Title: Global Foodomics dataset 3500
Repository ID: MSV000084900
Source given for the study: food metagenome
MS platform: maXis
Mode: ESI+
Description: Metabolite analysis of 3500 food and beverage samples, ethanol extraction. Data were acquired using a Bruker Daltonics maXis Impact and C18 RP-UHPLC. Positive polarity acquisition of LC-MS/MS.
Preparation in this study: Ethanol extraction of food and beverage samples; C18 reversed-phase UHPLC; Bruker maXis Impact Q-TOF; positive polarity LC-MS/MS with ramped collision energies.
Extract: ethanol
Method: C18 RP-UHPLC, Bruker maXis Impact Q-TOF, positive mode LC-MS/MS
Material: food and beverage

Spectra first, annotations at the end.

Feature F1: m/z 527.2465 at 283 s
147.047:4 203.049:4 203.180:3[C15H23+] 205.193:4 245.063:10[C8H14NaO7+] 261.188:5 277.182:4 279.191:12[C15H28NaO3+] 280.198:6 289.053:28 423.228:3 441.245:14[C21H38NaO8+ (C3H2O3 lost)] 442.245:4 465.245:14[C23H38NaO8+ (CH2O3 lost)] 466.251:4 483.257:55[C23H40NaO9+ (CO2 lost)] 484.261:18 509.238:21[C24H38NaO10+ (H2O lost)] 510.245:5 525.301:30 527.246:100[C24H40NaO11+ precursor]
Feature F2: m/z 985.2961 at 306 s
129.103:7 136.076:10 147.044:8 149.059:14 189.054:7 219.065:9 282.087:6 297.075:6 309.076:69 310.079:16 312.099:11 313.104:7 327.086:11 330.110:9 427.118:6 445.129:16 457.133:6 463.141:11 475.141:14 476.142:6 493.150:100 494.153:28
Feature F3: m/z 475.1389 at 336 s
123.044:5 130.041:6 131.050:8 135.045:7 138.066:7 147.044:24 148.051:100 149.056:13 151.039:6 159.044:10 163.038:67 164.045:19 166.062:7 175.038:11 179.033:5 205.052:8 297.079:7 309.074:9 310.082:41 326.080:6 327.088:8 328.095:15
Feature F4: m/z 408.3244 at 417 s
86.098:11 125.000:74[C2H6O4P+] 184.073:75[C5H15NO4P+] 185.077:5 408.325:100[C21H47NO4P+ precursor]
Feature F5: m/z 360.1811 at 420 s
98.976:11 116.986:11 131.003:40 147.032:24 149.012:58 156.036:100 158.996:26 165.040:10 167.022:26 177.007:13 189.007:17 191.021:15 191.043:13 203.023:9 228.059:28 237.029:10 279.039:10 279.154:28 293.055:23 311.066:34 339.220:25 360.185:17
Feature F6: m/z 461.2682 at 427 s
79.055:7[C6H7+] 81.070:9[C6H9+] 93.071:6 95.086:8[C7H11+] 98.984:6[H4O4P+] 109.103:9 121.102:17[C9H13+] 122.103:6 127.016:16[C2H8O4P+] 131.086:6[C10H11+] 133.101:10[C10H13+] 135.117:8[C10H15+] 145.101:6[C11H13+] 149.133:11[C11H17+] 155.013:12 163.149:6 183.041:11[C5H12O5P+] 201.052:6[C5H14O6P+] 261.218:8 278.144:7 335.259:100[C21H35O3+] 336.259:26
Feature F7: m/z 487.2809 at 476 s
121.101:4[C9H13+] 135.117:6[C10H15+] 148.998:100[C2H7NaO4P+] 167.006:6 265.254:5[C18H33O+] 339.290:73[C21H39O3+] 340.292:23 341.298:5 379.286:5[C23H39O4+] 487.282:49[C23H45NaO7P+ precursor]

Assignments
F1 (527.2465): Likely formula C24H40O11 ([M+Na]+, ion C24H40NaO11+). Class: Prenol lipids.
F2 (985.2961): Unassigned.
F3 (475.1389): Not annotated.
F4 (408.3244): Composition C21H47NO4P+; not identified further.
F5 (360.1811): Unknown.
F6 (461.2682): Likely formula C23H41O7P ([M+H]+, ion C23H42O7P+).
Structure candidates for C23H41O7P [M+H]+, most likely first: CCC=CCC=CCC=CCCCCCCCC(=O)OCC(O)COP(=O)(O)OCC, p=0.44; CCC=CCC=CCC=CCCCCCCCC(=O)OC(CO)COP(=O)(O)OCC (in silico), p=0.04; none of these, p=0.52
F7 (487.2809): Likely formula C23H45O7P ([M+Na]+, ion C23H45NaO7P+).
Structure candidates for C23H45O7P [M+Na]+, most likely first: CCCCCCCCC=CCCCCCCCC(=O)OCC(O)COP(=O)(O)OCC, p=0.45; CCCCCCCCC=CCCCCCCCC(=O)OCC(O)COP(=O)(OC)OC, p=0.25; none of these, p=0.30
